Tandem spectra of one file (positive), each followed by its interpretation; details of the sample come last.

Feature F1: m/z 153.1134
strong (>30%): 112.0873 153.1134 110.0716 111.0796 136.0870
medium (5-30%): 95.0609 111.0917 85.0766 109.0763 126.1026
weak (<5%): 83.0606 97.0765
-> Ion formula C7H13N4+; adduct and structure open. Estimated probability 1.00. Retention time: 11.4 min.
Peak assignments: 83.0606 C4H7N2+ (loss of C3H6N2); 85.0766 C4H9N2+ (loss of C3H4N2); 95.0609 C5H7N2+ (loss of C2H6N2); 109.0763 C6H9N2+ (loss of CH4N2); 110.0716 C5H8N3+ (loss of C2H5N); 111.0917 C6H11N2+ (loss of CH2N2); 112.0873 C5H10N3+ (loss of C2H3N); 126.1026 C6H12N3+ (loss of HCN); 136.0870 C7H10N3+ (loss of NH3); 153.1134 precursor

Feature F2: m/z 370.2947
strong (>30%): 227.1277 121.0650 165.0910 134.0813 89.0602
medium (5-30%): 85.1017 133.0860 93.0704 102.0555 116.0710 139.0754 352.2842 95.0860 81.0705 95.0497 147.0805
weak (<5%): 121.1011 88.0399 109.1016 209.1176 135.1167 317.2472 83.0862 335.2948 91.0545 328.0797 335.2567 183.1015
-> Ion formula C21H40NO4+; adduct and structure open. Likely class: Phenol ethers. Estimated probability 1.00. Retention time: 10.6 min.
Peak assignments: 81.0705 C6H9+; 83.0862 C6H11+; 85.1017 C6H13+; 93.0704 C7H9+; 95.0497 C6H7O+; 95.0860 C7H11+; 109.1016 C8H13+; 121.0650 C8H9O+; 121.1011 C9H13+; 135.1167 C10H15+; 139.0754 C8H11O2+; 147.0805 C10H11O+; 165.0910 C10H13O2+; 227.1277 C12H19O4+; 317.2472 C21H33O2+ (loss of 2 H2O + NH3); 352.2842 C21H38NO3+ (loss of H2O)

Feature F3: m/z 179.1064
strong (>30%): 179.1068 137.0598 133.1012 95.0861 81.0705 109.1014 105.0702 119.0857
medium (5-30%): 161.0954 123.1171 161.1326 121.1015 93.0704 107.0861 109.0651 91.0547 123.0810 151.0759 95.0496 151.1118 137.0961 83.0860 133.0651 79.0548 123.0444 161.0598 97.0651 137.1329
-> Ion formula C11H15O2+; adduct and structure open. Estimated probability 1.00. Retention time: 10.3 min.
Peak assignments: 79.0548 C6H7+; 81.0705 C6H9+ (loss of C5H6O2); 83.0860 C6H11+ (loss of C5H4O2); 91.0547 C7H7+ (loss of C4H8O2); 93.0704 C7H9+ (loss of C4H6O2); 95.0496 C6H7O+ (loss of C5H8O); 95.0861 C7H11+ (loss of C4H4O2); 97.0651 C6H9O+ (loss of C5H6O); 105.0702 C8H9+ (loss of C3H6O2); 107.0861 C8H11+ (loss of C3H4O2); 109.0651 C7H9O+ (loss of C4H6O); 109.1014 C8H13+ (loss of C3H2O2); 119.0857 C9H11+ (loss of C2H4O2); 121.1015 C9H13+ (loss of C2H2O2); 123.0444 C7H7O2+ (loss of C4H8); 123.0810 C8H11O+ (loss of C3H4O); 123.1171 C9H15+ (loss of C2O2); 133.0651 C9H9O+ (loss of C2H6O); 133.1012 C10H13+ (loss of CH2O2); 137.0598 C8H9O2+ (loss of C3H6); 137.0961 C9H13O+ (loss of C2H2O); 151.0759 C9H11O2+ (loss of C2H4); 151.1118 C10H15O+ (loss of CO); 179.1068 precursor

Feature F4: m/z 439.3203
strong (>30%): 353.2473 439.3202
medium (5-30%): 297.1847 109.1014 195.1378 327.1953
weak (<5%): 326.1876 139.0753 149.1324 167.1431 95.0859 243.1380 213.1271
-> Ion formula C29H43O3+; adduct and structure open. Estimated probability 0.97. Retention time: 11.1 min.
Peak assignments: 95.0859 C7H11+; 109.1014 C8H13+; 139.0753 C8H11O2+; 149.1324 C11H17+; 167.1431 C11H19O+; 195.1378 C12H19O2+; 243.1380 C16H19O2+; 297.1847 C20H25O2+; 327.1953 C21H27O3+; 353.2473 C24H33O2+ (loss of C5H10O); 439.3202 precursor

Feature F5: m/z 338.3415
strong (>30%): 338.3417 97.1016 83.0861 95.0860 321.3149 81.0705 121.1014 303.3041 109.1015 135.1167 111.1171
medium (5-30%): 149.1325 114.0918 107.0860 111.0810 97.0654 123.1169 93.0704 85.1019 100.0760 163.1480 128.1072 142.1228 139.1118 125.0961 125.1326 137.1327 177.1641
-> Ion formula C22H44NO+; adduct and structure open. Likely class: Fatty Acyls. Estimated probability 1.00. Retention time: 11.5 min.
Peak assignments: 81.0705 C6H9+; 83.0861 C6H11+; 85.1019 C6H13+; 93.0704 C7H9+; 95.0860 C7H11+; 97.0654 C6H9O+; 97.1016 C7H13+; 100.0760 C5H10NO+; 107.0860 C8H11+; 109.1015 C8H13+; 111.0810 C7H11O+; 111.1171 C8H15+; 114.0918 C6H12NO+; 121.1014 C9H13+; 123.1169 C9H15+; 125.0961 C8H13O+; 125.1326 C9H17+; 128.1072 C7H14NO+; 135.1167 C10H15+; 137.1327 C10H17+; 139.1118 C9H15O+; 142.1228 C8H16NO+; 149.1325 C11H17+; 163.1480 C12H19+; 177.1641 C13H21+; 321.3149 C22H41O+ (loss of NH3); 338.3417 precursor

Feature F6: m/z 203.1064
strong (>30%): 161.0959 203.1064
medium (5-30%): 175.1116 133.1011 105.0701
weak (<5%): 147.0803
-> Ion formula C13H15O2+; adduct and structure open. Estimated probability 1.00. Retention time: 10.2 min.
Peak assignments: 105.0701 C8H9+ (loss of C5H6O2); 133.1011 C10H13+ (loss of C3H2O2); 161.0959 C11H13O+ (loss of C2H2O); 175.1116 C12H15O+ (loss of CO); 203.1064 precursor

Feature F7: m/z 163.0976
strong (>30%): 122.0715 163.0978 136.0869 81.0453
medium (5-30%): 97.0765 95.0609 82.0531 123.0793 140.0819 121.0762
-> Ion formula C8H11N4+; adduct and structure open. Estimated probability 1.00. Retention time: 11.2 min.
Peak assignments: 81.0453 C4H5N2+ (loss of C4H6N2); 95.0609 C5H7N2+ (loss of C3H4N2); 97.0765 C5H9N2+ (loss of C3H2N2); 121.0762 C7H9N2+ (loss of CH2N2); 122.0715 C6H8N3+ (loss of C2H3N); 123.0793 C6H9N3+•; 136.0869 C7H10N3+ (loss of HCN); 163.0978 precursor

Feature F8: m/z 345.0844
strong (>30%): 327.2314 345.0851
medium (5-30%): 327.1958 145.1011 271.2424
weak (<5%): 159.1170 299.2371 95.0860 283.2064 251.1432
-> Unknown. Retention time: 10.9 min.

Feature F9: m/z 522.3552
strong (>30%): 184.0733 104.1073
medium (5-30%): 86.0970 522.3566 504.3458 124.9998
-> LPC 18:1, C26H52NO7P, [M+H]+; lysophosphatidylcholine by its class-specific fragments. The chain is known only by its carbons and double bonds. Retention time: 10.3 min.
Peak assignments: 86.0970 C5H12N+; 104.1073 C5H14NO+; 124.9998 C2H6O4P+; 184.0733 C5H15NO4P+; 504.3458 C26H51NO6P+ (loss of H2O); 522.3566 precursor

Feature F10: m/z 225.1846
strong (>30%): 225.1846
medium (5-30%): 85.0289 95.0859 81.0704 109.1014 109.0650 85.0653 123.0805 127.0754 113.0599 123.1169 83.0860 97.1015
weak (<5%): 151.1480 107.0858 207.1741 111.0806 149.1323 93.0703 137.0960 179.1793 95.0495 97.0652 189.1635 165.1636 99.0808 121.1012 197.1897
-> Ion formula C14H25O2+; adduct and structure open. Estimated probability 0.99. Retention time: 10.3 min.
Peak assignments: 81.0704 C6H9+; 83.0860 C6H11+; 85.0289 C4H5O2+; 85.0653 C5H9O+; 93.0703 C7H9+; 95.0495 C6H7O+; 95.0859 C7H11+; 97.0652 C6H9O+; 97.1015 C7H13+; 99.0808 C6H11O+; 107.0858 C8H11+; 109.0650 C7H9O+; 109.1014 C8H13+; 111.0806 C7H11O+; 113.0599 C6H9O2+; 121.1012 C9H13+; 123.0805 C8H11O+; 123.1169 C9H15+; 127.0754 C7H11O2+ (loss of C7H14); 137.0960 C9H13O+ (loss of C5H12O); 149.1323 C11H17+ (loss of C3H8O2); 151.1480 C11H19+ (loss of C3H6O2); 165.1636 C12H21+ (loss of C2H4O2); 179.1793 C13H23+ (loss of CH2O2); 189.1635 C14H21+ (loss of 2 H2O); 197.1897 C13H25O+ (loss of CO); 207.1741 C14H23O+ (loss of H2O); 225.1846 precursor

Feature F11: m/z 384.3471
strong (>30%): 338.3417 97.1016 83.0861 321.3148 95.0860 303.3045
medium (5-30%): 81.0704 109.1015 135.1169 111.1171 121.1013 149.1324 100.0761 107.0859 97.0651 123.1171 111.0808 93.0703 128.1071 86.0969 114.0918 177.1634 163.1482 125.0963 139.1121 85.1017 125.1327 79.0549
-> C23H46NO3+; most likely C23H45NO3 as [M+H]+. No structure assigned. Estimated probability 0.98. Retention time: 11.4 min.
Possible structures for C23H45NO3 [M+H]+ (probability): 0.14 23-amino-23-oxotricosanoic acid, NC(=O)CCCCCCCCCCCCCCCCCCCCCC(=O)O; 0.86 not listed
Peak assignments: 79.0549 C6H7+; 81.0704 C6H9+; 83.0861 C6H11+; 85.1017 C6H13+; 86.0969 C5H12N+; 93.0703 C7H9+; 95.0860 C7H11+; 97.0651 C6H9O+; 97.1016 C7H13+; 100.0761 C5H10NO+; 107.0859 C8H11+; 109.1015 C8H13+; 111.0808 C7H11O+; 111.1171 C8H15+; 114.0918 C6H12NO+; 121.1013 C9H13+; 123.1171 C9H15+; 125.0963 C8H13O+; 125.1327 C9H17+; 128.1071 C7H14NO+; 135.1169 C10H15+; 139.1121 C9H15O+; 149.1324 C11H17+; 163.1482 C12H19+; 177.1634 C13H21+; 303.3045 C22H39+ (loss of CH7NO3); 321.3148 C22H41O+ (loss of CH5NO2); 338.3417 C22H44NO+ (loss of CH2O2)

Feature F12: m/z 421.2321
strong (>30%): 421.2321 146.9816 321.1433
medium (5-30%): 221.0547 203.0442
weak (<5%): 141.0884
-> Ion formula C18H39NaO7P+; adduct and structure open. Likely class: Organic phosphoric acids and derivatives. Estimated probability 1.00. Retention time: 10.3 min.
Peak assignments: 141.0884 C6H14NaO2+; 146.9816 C2H5NaO4P+; 203.0442 C6H13NaO4P+; 221.0547 C6H15NaO5P+; 321.1433 C12H27NaO6P+; 421.2321 precursor

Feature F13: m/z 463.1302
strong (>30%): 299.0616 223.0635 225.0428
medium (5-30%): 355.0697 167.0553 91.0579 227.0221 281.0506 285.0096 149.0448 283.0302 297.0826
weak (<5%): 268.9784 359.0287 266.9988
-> C23H25F3N2O5S, [M+H-2H2O]+, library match (level 2). SMILES c1(N2CC(C)N(S(=O)(=O)c3cccc4c3CC(C(=O)O)C4)C(C)C2)ccc(OC(F)(F)F)cc1. Retention time: 10.8 min.
Peak assignments: 91.0579 C4H11S+; 281.0506 C16H11NO2S+•; 297.0826 C20H10FN2+; 299.0616 C16H13NO3S+•; 355.0697 C19H10F3N2O2+

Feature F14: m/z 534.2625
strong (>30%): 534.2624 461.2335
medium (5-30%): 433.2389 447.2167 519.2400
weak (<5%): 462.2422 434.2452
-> Unassigned. Retention time: 11.5 min.

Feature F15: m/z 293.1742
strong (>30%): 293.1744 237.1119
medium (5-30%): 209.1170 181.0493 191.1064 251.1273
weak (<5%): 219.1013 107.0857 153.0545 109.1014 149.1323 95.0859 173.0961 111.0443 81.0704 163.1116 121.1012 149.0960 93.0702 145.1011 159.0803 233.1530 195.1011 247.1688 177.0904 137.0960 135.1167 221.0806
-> C17H25O4+; most likely C17H24O4 as [M+H]+. No structure assigned. Estimated probability 0.78. Retention time: 10.3 min.
Peak assignments: 81.0704 C6H9+; 93.0702 C7H9+; 95.0859 C7H11+; 107.0857 C8H11+; 109.1014 C8H13+; 111.0443 C6H7O2+; 121.1012 C9H13+; 135.1167 C10H15+; 137.0960 C9H13O+; 145.1011 C11H13+; 149.0960 C10H13O+; 149.1323 C11H17+; 153.0545 C8H9O3+; 159.0803 C11H11O+; 163.1116 C11H15O+; 173.0961 C12H13O+; 177.0904 C11H13O2+; 181.0493 C9H9O4+; 191.1064 C12H15O2+; 195.1011 C11H15O3+ (loss of C6H10O); 209.1170 C12H17O3+ (loss of C5H8O); 219.1013 C13H15O3+ (loss of C4H10O); 237.1119 C13H17O4+ (loss of C4H8); 247.1688 C16H23O2+ (loss of CH2O2); 251.1273 C14H19O4+ (loss of C3H6); 293.1744 precursor

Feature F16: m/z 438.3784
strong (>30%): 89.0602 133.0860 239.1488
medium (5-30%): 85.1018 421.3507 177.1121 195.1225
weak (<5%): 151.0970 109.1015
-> C23H52NO6+; most likely C23H48O6 as [M+NH4]+. No structure assigned. Likely class: Organooxygen compounds. Estimated probability 0.97. Retention time: 10.9 min.
Possible structures for C23H48O6 [M+NH4]+ (probability): 0.30 2-[2-[2-[2-(2-tridecoxyethoxy)ethoxy]ethoxy]ethoxy]ethanol, CCCCCCCCCCCCCOCCOCCOCCOCCOCCO; 0.70 not listed
Peak assignments: 85.1018 C6H13+; 151.0970 C6H15O4+; 195.1225 C8H19O5+; 239.1488 C10H23O6+

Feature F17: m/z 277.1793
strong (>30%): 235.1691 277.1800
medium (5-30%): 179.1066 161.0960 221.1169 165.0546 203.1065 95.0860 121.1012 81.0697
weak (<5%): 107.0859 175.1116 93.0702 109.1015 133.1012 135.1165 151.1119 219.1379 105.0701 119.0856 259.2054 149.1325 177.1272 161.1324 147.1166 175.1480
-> Ion formula C17H25O3+; adduct and structure open. Estimated probability 1.00. Retention time: 10.4 min.
Possible structures for C17H24O3 [M+H]+ (probability): 0.26 CC(=O)OC=C1C=C(C(C)(C)C)C(=O)C(C(C)(C)C)=C1; 0.03 (3,6-ditert-butyl-2-formylphenyl) acetate, CC(=O)Oc1c(C(C)(C)C)ccc(C(C)(C)C)c1C=O; 0.71 not listed
Peak assignments: 81.0697 C6H9+; 93.0702 C7H9+; 95.0860 C7H11+; 107.0859 C8H11+; 109.1015 C8H13+; 121.1012 C9H13+; 133.1012 C10H13+; 135.1165 C10H15+; 161.0960 C11H13O+; 165.0546 C9H9O3+; 175.1116 C12H15O+; 179.1066 C11H15O2+ (loss of C6H10O); 203.1065 C13H15O2+ (loss of C4H10O); 221.1169 C13H17O3+ (loss of C4H8); 235.1691 C15H23O2+ (loss of C2H2O); 277.1800 precursor

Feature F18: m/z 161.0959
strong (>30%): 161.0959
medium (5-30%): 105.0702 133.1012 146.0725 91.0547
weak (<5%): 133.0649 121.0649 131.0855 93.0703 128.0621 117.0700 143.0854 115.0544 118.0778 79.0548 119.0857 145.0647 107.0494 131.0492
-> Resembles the [M+H]+ spectrum of 4-Phenyl-3-buten-2-one (CC(=O)C=Cc1ccccc1, m/z 147.0804); the precursor differs by +CH2. Likely C11H12O, observed as [M+H]+. Probably one more CH2 (methylated form or homolog); the site is not known. Treat the relationship as a lead only. Retention time: 10.2 min.
Peak assignments: 79.0548 C6H7+ (loss of C5H6O); 91.0547 C7H7+ (loss of C4H6O); 93.0703 C7H9+ (loss of C4H4O); 105.0702 C8H9+ (loss of C3H4O); 107.0494 C7H7O+ (loss of C4H6); 115.0544 C9H7+ (loss of C2H6O); 117.0700 C9H9+ (loss of C2H4O); 119.0857 C9H11+ (loss of C2H2O); 121.0649 C8H9O+ (loss of C3H4); 131.0492 C9H7O+ (loss of C2H6); 131.0855 C10H11+ (loss of CH2O); 133.1012 C10H13+ (loss of CO); 143.0854 C11H11+ (loss of H2O); 145.0647 C10H9O+ (loss of CH4); 146.0725 C10H10O+•; 161.0959 precursor

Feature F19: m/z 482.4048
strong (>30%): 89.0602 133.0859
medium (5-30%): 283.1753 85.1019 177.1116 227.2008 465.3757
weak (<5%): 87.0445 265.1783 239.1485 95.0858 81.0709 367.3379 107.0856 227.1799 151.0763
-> C25H56NO7+; most likely C25H52O7 as [M+NH4]+. No structure assigned. Likely class: Organooxygen compounds. Estimated probability 0.95. Retention time: 10.9 min.
Possible structures for C25H52O7 [M+NH4]+ (probability): 0.30 CCCCCCCCCCCCCOCCOCCOCCOCCOCCOCCO; 0.09 CC(C)CCCCCCCCCCOCCOCCOCCOCCOCCOCCO; 0.61 not listed
Peak assignments: 85.1019 C6H13+; 87.0445 C4H7O2+; 95.0858 C7H11+; 227.2008 C14H27O2+; 239.1485 C10H23O6+; 283.1753 C12H27O7+

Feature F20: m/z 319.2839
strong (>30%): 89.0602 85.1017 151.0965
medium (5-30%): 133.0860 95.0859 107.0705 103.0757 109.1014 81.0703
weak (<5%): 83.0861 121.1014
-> Formula C18H38O4, ion [M+H]+. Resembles Triethylene Glycol Monododecyl Ether (CCCCCCCCCCCCOCCOCCOCCO) but not peak for peak; possibly an isomer. Chain isomers are possible. Retention time: 10.8 min.
Peak assignments: 85.1017 C6H13+; 107.0705 C4H11O3+; 151.0965 C6H15O4+

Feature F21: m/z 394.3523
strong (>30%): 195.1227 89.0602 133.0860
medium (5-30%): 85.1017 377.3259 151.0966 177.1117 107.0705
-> C21H48NO5+; most likely C21H44O5 as [M+NH4]+. No structure assigned. Estimated probability 0.96. Retention time: 10.9 min.
Possible structures for C21H44O5 [M+NH4]+ (probability): 0.13 2-[2-[2-(2-tridecoxyethoxy)ethoxy]ethoxy]ethanol, CCCCCCCCCCCCCOCCOCCOCCOCCO; 0.06 2-[2-[2-(2-tridecan-7-yloxyethoxy)ethoxy]ethoxy]ethanol, CCCCCCC(CCCCCC)OCCOCCOCCOCCO; 0.04 CCCCCCCCCCCC(C)OCCOCCOCCOCCO (in silico); 0.77 not listed
Peak assignments: 85.1017 C6H13+; 107.0705 C4H11O3+; 151.0966 C6H15O4+; 195.1227 C8H19O5+; 377.3259 C21H45O5+ (loss of NH3)

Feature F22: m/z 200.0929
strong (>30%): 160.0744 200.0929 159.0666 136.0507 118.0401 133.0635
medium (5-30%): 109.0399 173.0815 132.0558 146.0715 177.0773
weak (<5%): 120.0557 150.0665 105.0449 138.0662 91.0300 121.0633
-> Ion formula C10H10N5+; adduct and structure open. Estimated probability 0.93. Retention time: 11.4 min.
Peak assignments: 105.0449 C6H5N2+ (loss of C4H5N3); 118.0401 C6H4N3+ (loss of C4H6N2); 120.0557 C6H6N3+ (loss of C4H4N2); 132.0558 C7H6N3+ (loss of C3H4N2); 133.0635 C7H7N3+•; 146.0715 C8H8N3+ (loss of C2H2N2); 159.0666 C8H7N4+ (loss of C2H3N); 160.0744 C8H8N4+•; 173.0815 C9H9N4+ (loss of HCN); 200.0929 precursor

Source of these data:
Source given for the study: environmental samples
Mass spectrometer: Q Exactive
Preparation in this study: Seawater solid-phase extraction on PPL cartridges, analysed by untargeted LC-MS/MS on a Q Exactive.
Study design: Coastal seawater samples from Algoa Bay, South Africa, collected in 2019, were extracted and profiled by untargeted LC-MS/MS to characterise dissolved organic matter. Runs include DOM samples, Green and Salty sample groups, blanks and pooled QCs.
Material: coastal sea water DOM
Extract: PPL solid-phase extraction
Data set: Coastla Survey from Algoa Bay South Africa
